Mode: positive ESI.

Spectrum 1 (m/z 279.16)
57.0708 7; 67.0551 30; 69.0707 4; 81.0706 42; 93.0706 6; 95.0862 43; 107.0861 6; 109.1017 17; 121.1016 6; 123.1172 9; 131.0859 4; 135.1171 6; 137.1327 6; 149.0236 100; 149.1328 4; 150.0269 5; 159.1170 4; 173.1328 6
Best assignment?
Tentative: Dibutyl phthalate (C16H22O4, [M+H]+), CCCCOC(=O)c1ccccc1C(=O)OCCCC, or a close isomer. (Benzenoids > Benzene and substituted derivatives). Eluted at 42.3 min.
Assigned peaks: 67.0551 C5H7+; 69.0707 C5H9+; 81.0706 C6H9+; 93.0706 C7H9+; 95.0862 C7H11+; 109.1017 C8H13+; 121.1016 C9H13+; 123.1172 C9H15+; 131.0859 C10H11+; 137.1327 C10H17+; 149.0236 C8H5O3+

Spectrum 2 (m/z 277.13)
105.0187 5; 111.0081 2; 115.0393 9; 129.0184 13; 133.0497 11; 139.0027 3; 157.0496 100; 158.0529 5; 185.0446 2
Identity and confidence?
[M+H]+, C12H20O7, CCOC(=O)CC(O)(CC(=O)OCC)C(=O)OCC, Triethyl citrate [level 2]. Compound class: Organic acids and derivatives > Carboxylic acids and derivatives. Eluted at 0.4 min.
Assigned peaks: 105.0187 C3H5O4+; 111.0081 C5H3O3+; 115.0393 C5H7O3+; 129.0184 C5H5O4+; 133.0497 C5H9O4+; 157.0496 C7H9O4+

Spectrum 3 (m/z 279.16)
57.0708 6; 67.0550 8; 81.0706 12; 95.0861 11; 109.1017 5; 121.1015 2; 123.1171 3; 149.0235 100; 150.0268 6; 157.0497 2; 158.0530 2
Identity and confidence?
Formula C16H22O4, ion [M+H]+. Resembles Dibutyl phthalate (CCCCOC(=O)c1ccccc1C(=O)OCCCC) but not peak for peak; possibly an isomer. Could also be Diisobutyl phthalate (CC(C)COC(=O)c1ccccc1C(=O)OCC(C)C). Eluted at 40.8 min.
Assigned peaks: 57.0708 C4H9+; 67.0550 C5H7+; 81.0706 C6H9+; 95.0861 C7H11+; 109.1017 C8H13+; 121.1015 C9H13+; 123.1171 C9H15+; 149.0235 C8H5O3+

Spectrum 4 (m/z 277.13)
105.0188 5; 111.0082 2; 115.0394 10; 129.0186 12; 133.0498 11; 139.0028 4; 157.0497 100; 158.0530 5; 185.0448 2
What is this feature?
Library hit: Triethyl citrate; C12H20O7; [M+H]+; CCOC(=O)CC(O)(CC(=O)OCC)C(=O)OCC. Eluted at 0.0 min.
Assigned peaks: 105.0188 C3H5O4+; 111.0082 C5H3O3+; 115.0394 C5H7O3+; 129.0186 C5H5O4+; 133.0498 C5H9O4+; 157.0497 C7H9O4+

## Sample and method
Organism: Aspergillus aculeatus
Instrument: Q Exactive
Study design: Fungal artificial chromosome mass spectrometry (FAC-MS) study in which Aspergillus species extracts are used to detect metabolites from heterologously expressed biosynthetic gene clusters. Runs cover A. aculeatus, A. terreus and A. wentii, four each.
Data set: FAC-MS A terreus
